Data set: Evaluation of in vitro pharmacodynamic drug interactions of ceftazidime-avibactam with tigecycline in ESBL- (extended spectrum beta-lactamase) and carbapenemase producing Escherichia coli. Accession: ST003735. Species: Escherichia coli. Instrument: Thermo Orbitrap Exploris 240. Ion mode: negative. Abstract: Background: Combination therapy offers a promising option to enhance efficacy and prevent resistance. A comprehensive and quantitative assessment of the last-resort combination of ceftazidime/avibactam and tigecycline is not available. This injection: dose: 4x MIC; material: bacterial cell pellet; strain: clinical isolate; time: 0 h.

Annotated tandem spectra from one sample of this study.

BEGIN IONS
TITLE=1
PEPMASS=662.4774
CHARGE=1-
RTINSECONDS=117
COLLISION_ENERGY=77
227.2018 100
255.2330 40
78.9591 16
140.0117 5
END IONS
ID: Level 3: PE 14:0_16:0 | C35H70NO8P | [M-H]-.
Peaks:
255.2330 C16H31O2-
227.2018 C14H27O2-
140.0117 C2H7NO4P-
78.9591 O3P-

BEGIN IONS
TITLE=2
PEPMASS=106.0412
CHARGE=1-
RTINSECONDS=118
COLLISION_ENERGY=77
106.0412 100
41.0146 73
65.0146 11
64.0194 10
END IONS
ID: Ion C5H4N3-, likely [M-H]- of C5H5N3; structure open. (p = 0.90).
Peaks:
106.0412 C5H4N3- (precursor)
65.0146 C3HN2- (loss of C2H3N)
64.0194 C4H2N- (loss of CH2N2)
Possible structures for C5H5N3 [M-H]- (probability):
5-ethynyl-1H-imidazol-2-amine, C#Cc1cnc(N)[nH]1: 0.11
CC(CC#N)=NC#N (in silico): 0.04
not listed: 0.85

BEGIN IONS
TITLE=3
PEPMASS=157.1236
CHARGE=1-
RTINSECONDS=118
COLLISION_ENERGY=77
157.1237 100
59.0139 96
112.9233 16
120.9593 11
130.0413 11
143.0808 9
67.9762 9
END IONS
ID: Ion C9H17O2-, likely [M-H]- of C9H18O2; structure open. (p = 0.97).
Peaks:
157.1237 C9H17O2- (precursor)
59.0139 C2H3O2- (loss of C7H14)
Possible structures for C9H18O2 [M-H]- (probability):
3,5,5-trimethyl-hexanoic acid, CC(CC(=O)O)CC(C)(C)C: 0.33
Heptyl acetate, CCCCCCCOC(C)=O: 0.03
not listed: 0.64

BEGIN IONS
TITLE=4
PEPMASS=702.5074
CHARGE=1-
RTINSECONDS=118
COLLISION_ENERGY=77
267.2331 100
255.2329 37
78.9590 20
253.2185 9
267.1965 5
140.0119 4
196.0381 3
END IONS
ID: PE 16:0_17:1, C38H74NO8P, [M-H]-; phosphatidylethanolamine by its class-specific fragments.
Peaks:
267.2331 C17H31O2-
267.1965 C16H27O3-
255.2329 C16H31O2-
253.2185 C16H29O2-
78.9590 O3P-

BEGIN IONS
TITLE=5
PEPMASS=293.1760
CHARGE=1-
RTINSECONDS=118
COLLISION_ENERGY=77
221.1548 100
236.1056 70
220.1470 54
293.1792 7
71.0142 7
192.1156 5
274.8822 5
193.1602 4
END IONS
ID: Unassigned.

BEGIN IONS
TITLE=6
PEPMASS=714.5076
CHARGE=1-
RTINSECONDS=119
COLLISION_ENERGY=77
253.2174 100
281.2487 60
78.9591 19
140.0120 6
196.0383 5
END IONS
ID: Level 3: PE 16:1_18:1 | C39H74NO8P | [M-H]-.
Peaks:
281.2487 C18H33O2-
253.2174 C16H29O2-
196.0383 C5H11NO5P-
140.0120 C2H7NO4P-
78.9591 O3P-

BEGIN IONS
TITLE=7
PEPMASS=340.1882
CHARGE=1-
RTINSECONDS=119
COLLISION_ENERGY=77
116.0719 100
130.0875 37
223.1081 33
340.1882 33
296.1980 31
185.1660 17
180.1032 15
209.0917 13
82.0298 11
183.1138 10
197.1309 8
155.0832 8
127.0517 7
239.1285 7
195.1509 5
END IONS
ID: The ion is C16H26N3O5-. (p = 0.99).
Peaks:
340.1882 C16H26N3O5- (precursor)
296.1980 C15H26N3O3- (loss of CO2)
239.1285 C13H19O4- (loss of C3H7N3O)
223.1081 C11H15N2O3- (loss of C5H11NO2)
195.1509 C11H19N2O- (loss of C5H7NO4)
185.1660 C10H21N2O- (loss of C6H5NO4)
183.1138 C9H15N2O2- (loss of C7H11NO3)
180.1032 C10H14NO2- (loss of C6H12N2O3)
155.0832 C7H11N2O2- (loss of C9H15NO3)
130.0875 C6H12NO2-
127.0517 C5H7N2O2-
116.0719 C5H10NO2-
82.0298 C4H4NO-

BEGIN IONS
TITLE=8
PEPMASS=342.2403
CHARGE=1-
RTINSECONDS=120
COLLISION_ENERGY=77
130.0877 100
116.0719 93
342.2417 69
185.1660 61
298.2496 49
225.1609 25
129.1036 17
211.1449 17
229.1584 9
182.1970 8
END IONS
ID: The ion is C17H32N3O4-. (p = 1.00).
Peaks:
342.2417 C17H32N3O4- (precursor)
298.2496 C16H32N3O2- (loss of CO2)
225.1609 C12H21N2O2- (loss of C5H11NO2)
211.1449 C11H19N2O2- (loss of C6H13NO2)
185.1660 C10H21N2O- (loss of C7H11NO3)
130.0877 C6H12NO2-
129.1036 C6H13N2O-
116.0719 C5H10NO2-

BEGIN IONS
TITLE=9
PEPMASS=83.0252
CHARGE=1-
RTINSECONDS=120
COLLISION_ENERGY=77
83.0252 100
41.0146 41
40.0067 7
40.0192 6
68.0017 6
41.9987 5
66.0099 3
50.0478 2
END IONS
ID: The ion is C3H3N2O-. (p = 1.00).
Peaks:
83.0252 C3H3N2O- (precursor)
68.0017 C2N2O-•
41.9987 CNO- (loss of C2H3N)
40.0192 C2H2N- (loss of HNCO)

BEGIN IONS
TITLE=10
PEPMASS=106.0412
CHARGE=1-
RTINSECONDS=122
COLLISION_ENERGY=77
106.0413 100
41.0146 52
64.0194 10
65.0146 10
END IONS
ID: Ion C5H4N3-, likely [M-H]- of C5H5N3; structure open. (p = 0.90).
Peaks:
106.0413 C5H4N3- (precursor)
65.0146 C3HN2- (loss of C2H3N)
64.0194 C4H2N- (loss of CH2N2)
Possible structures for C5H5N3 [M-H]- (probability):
5-ethynyl-1H-imidazol-2-amine, C#Cc1cnc(N)[nH]1: 0.11
CC(CC#N)=NC#N (in silico): 0.04
not listed: 0.85

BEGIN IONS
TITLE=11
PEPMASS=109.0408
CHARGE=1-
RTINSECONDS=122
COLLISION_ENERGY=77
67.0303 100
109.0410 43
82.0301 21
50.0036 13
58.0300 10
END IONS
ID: Ion C5H5N2O-, likely [M-H]- of C5H6N2O; structure open. (p = 0.99).
Peaks:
109.0410 C5H5N2O- (precursor)
82.0301 C4H4NO- (loss of HCN)
67.0303 C3H3N2- (loss of C2H2O)
50.0036 C3N- (loss of C2H5NO)
Possible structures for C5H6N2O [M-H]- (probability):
N-[(Z)-2-cyanoethenyl]acetamide, CC(=O)NC=CC#N: 0.36
N-(1-cyanoethenyl)acetamide, C=C(C#N)NC(C)=O: 0.12
1-Acetylimidazole, CC(=O)n1ccnc1: 0.04
not listed: 0.48

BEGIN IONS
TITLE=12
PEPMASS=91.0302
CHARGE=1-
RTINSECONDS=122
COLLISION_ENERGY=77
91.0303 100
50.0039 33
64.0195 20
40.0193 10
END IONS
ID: The ion is C5H3N2-. (p = 1.00).
Peaks:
91.0303 C5H3N2- (precursor)
64.0195 C4H2N- (loss of HCN)
50.0039 C3N- (loss of C2H3N)

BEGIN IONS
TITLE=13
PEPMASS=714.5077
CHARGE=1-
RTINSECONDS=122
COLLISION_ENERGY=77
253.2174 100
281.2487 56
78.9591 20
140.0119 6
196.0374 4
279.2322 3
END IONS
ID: PE 16:1_18:1, C39H74NO8P, [M-H]-; phosphatidylethanolamine by its class-specific fragments.
Peaks:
281.2487 C18H33O2-
253.2174 C16H29O2-
140.0119 C2H7NO4P-
78.9591 O3P-

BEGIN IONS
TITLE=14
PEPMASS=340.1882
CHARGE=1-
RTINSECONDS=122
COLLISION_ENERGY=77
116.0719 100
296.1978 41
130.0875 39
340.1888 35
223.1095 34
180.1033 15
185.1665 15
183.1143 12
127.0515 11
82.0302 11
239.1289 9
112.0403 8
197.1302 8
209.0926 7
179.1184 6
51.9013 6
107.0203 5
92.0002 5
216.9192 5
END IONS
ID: The ion is C16H26N3O5-. (p = 0.99).
Peaks:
340.1888 C16H26N3O5- (precursor)
296.1978 C15H26N3O3- (loss of CO2)
239.1289 C13H19O4- (loss of C3H7N3O)
223.1095 C11H15N2O3- (loss of C5H11NO2)
209.0926 C10H13N2O3- (loss of C6H13NO2)
197.1302 C10H17N2O2- (loss of C6H9NO3)
185.1665 C10H21N2O- (loss of C6H5NO4)
183.1143 C9H15N2O2- (loss of C7H11NO3)
180.1033 C10H14NO2- (loss of C6H12N2O3)
179.1184 C10H15N2O- (loss of C6H11NO4)
130.0875 C6H12NO2-
127.0515 C5H7N2O2-
116.0719 C5H10NO2-
112.0403 C5H6NO2-
82.0302 C4H4NO-

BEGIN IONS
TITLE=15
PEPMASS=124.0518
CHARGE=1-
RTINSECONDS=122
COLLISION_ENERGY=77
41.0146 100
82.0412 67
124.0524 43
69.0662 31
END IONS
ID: Ion C5H6N3O-, likely [M-H]- of C5H7N3O; structure open. (p = 0.98).
Peaks:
124.0524 C5H6N3O- (precursor)
82.0412 C3H4N3- (loss of C2H2O)

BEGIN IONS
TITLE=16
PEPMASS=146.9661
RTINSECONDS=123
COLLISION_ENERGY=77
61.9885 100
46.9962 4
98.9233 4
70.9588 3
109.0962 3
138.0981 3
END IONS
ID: Unknown.

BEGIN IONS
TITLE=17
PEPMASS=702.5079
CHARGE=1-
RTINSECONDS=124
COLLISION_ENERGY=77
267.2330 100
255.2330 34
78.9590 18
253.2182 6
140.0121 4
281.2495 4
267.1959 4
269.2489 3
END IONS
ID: PE 16:0_17:1, C38H74NO8P, [M-H]-; phosphatidylethanolamine by its class-specific fragments.
Peaks:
267.2330 C17H31O2-
255.2330 C16H31O2-
253.2182 C16H29O2-
140.0121 C2H7NO4P-
78.9590 O3P-

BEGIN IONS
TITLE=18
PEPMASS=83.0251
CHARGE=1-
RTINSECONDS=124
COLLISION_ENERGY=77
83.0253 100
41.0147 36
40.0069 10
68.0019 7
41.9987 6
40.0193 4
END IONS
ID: The ion is C3H3N2O-. (p = 1.00).
Peaks:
83.0253 C3H3N2O- (precursor)
68.0019 C2N2O-•
41.9987 CNO- (loss of C2H3N)
40.0193 C2H2N- (loss of HNCO)

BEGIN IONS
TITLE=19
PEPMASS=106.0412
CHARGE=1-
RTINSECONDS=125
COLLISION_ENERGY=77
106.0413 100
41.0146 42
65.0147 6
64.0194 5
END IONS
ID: Ion C5H4N3-, likely [M-H]- of C5H5N3; structure open. (p = 0.90).
Peaks:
106.0413 C5H4N3- (precursor)
65.0147 C3HN2- (loss of C2H3N)
64.0194 C4H2N- (loss of CH2N2)
Possible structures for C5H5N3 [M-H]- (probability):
5-ethynyl-1H-imidazol-2-amine, C#Cc1cnc(N)[nH]1: 0.06
CC(CC#N)=NC#N (in silico): 0.04
not listed: 0.90

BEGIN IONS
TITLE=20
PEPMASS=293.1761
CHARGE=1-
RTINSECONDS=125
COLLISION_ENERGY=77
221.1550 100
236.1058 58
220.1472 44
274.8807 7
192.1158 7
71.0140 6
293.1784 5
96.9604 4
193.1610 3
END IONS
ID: No confident match or formula.
